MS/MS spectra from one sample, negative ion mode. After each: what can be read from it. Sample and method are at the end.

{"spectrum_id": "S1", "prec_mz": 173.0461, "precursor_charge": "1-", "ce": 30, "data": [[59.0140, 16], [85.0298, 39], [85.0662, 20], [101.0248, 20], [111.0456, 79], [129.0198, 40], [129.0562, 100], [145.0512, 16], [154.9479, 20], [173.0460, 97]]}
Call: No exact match. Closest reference: 3-Hydroxyglutaric acid, O=C(O)CC(O)CC(=O)O ([M-H]- 147.0299), shifted by +26.0157 (+C2H2). Likely C7H10O5, observed as [M-H]-. The scaffold is a hypothesis. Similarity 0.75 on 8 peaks. RT 4.7 min.
Assigned peaks: 173.0460 precursor; 129.0562 C6H9O3- (loss of CO2); 129.0198 C5H5O4- (loss of C2H4O); 111.0456 C6H7O2- (loss of CH2O3); 101.0248 C4H5O3- (loss of C3H4O2); 85.0662 C5H9O- (loss of C2O4); 85.0298 C4H5O2- (loss of C3H4O3); 59.0140 C2H3O2- (loss of C5H6O3)

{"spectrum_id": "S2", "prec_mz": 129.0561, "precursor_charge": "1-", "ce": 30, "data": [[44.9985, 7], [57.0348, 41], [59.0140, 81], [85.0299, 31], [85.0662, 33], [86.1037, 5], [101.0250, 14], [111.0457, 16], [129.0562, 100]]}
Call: Ion formula C6H9O3-; adduct and structure open. Estimated probability 1.00. RT 4.7 min.
Assigned peaks: 129.0562 precursor; 111.0457 C6H7O2- (loss of H2O); 101.0250 C4H5O3- (loss of C2H4); 85.0662 C5H9O- (loss of CO2); 85.0299 C4H5O2- (loss of C2H4O); 59.0140 C2H3O2- (loss of C4H6O); 57.0348 C3H5O- (loss of C3H4O2); 44.9985 CHO2- (loss of C5H8O)

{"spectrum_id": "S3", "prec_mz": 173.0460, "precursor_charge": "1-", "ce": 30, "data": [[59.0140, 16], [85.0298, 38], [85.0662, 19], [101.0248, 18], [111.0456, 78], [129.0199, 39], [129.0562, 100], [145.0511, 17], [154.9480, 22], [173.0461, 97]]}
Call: Likely formula C7H10O5 ([M-H]-, ion C7H9O5-). Estimated probability 0.99. RT 4.7 min.
Structure candidates for C7H10O5 [M-H]-, most likely first: 2-Oxoheptanedioic acid, O=C(O)CCCCC(=O)C(=O)O (0.30); C=C(C(=O)O)C(O)CCC(=O)O (in silico) (0.05); 2-(2-oxoethyl)pentanedioic acid, O=CCC(CCC(=O)O)C(=O)O (0.04); O=C(O)CCC1OC(=O)CC1O (in silico) (0.03); none of these (0.58)
Assigned peaks: 173.0461 precursor; 145.0511 C6H9O4- (loss of CO); 129.0562 C6H9O3- (loss of CO2); 129.0199 C5H5O4- (loss of C2H4O); 111.0456 C6H7O2- (loss of CH2O3); 101.0248 C4H5O3- (loss of C3H4O2); 85.0662 C5H9O- (loss of C2O4); 85.0298 C4H5O2- (loss of C3H4O3); 59.0140 C2H3O2- (loss of C5H6O3)

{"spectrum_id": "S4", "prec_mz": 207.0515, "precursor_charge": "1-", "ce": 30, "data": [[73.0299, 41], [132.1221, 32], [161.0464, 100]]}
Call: Ion formula C7H11O7-; adduct and structure open. Estimated probability 1.00. RT 4.8 min.
Assigned peaks: 161.0464 C6H9O5- (loss of CH2O2); 73.0299 C3H5O2- (loss of C4H6O5)

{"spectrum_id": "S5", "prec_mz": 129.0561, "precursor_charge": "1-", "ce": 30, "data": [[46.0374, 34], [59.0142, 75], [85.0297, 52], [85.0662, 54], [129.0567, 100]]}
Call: Ion formula C6H9O3-; adduct and structure open. Estimated probability 1.00. RT 4.8 min.
Assigned peaks: 129.0567 precursor; 85.0662 C5H9O- (loss of CO2); 85.0297 C4H5O2- (loss of C2H4O); 59.0142 C2H3O2- (loss of C4H6O)

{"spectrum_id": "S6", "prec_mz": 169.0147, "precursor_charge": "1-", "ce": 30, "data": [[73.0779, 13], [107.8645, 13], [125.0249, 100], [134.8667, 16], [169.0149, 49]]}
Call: Ion formula C7H5O5-; adduct and structure open. Estimated probability 1.00. RT 4.8 min.
Assigned peaks: 169.0149 precursor; 125.0249 C6H5O3- (loss of CO2)

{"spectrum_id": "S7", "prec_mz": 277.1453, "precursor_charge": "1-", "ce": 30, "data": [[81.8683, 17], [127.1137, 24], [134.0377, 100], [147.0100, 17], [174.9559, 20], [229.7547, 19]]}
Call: Likely formula C16H22O4 ([M-H]-, ion C16H21O4-). Likely class: Benzene and substituted derivatives. Estimated probability 0.98. RT 4.8 min.
Structure candidates for C16H22O4 [M-H]-, most likely first: MEHP, CCCCC(CC)COC(=O)c1ccccc1C(=O)O (0.17); Octyl hydrogen phthalate, CCCCCCCCOC(=O)c1ccccc1C(=O)O (0.12); none of these (0.71)
Assigned peaks: 134.0377 C8H6O2-•; 127.1137 C8H15O- (loss of C8H6O3)

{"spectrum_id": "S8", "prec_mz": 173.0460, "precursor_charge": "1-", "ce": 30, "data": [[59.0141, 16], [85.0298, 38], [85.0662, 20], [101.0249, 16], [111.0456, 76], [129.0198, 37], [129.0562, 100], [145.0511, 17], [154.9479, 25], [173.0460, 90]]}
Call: Likely formula C7H10O5 ([M-H]-, ion C7H9O5-). Estimated probability 0.99. RT 4.8 min.
Structure candidates for C7H10O5 [M-H]-, most likely first: 2-Oxoheptanedioic acid, O=C(O)CCCCC(=O)C(=O)O (0.30); C=C(C(=O)O)C(O)CCC(=O)O (in silico) (0.05); 2-(2-oxoethyl)pentanedioic acid, O=CCC(CCC(=O)O)C(=O)O (0.04); O=C(O)CCC1OC(=O)CC1O (in silico) (0.03); none of these (0.58)
Assigned peaks: 173.0460 precursor; 145.0511 C6H9O4- (loss of CO); 129.0562 C6H9O3- (loss of CO2); 129.0198 C5H5O4- (loss of C2H4O); 111.0456 C6H7O2- (loss of CH2O3); 101.0249 C4H5O3- (loss of C3H4O2); 85.0662 C5H9O- (loss of C2O4); 85.0298 C4H5O2- (loss of C3H4O3); 59.0141 C2H3O2- (loss of C5H6O3)

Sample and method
Species: Acinetobacter johnsonii
MS platform: Thermo Orbitrap Exploris 120
Group: psychrophile
Treatment: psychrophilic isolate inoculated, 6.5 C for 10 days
Method: negative ion mode
Strain: isolate F22
Material: sterilized milk culture
This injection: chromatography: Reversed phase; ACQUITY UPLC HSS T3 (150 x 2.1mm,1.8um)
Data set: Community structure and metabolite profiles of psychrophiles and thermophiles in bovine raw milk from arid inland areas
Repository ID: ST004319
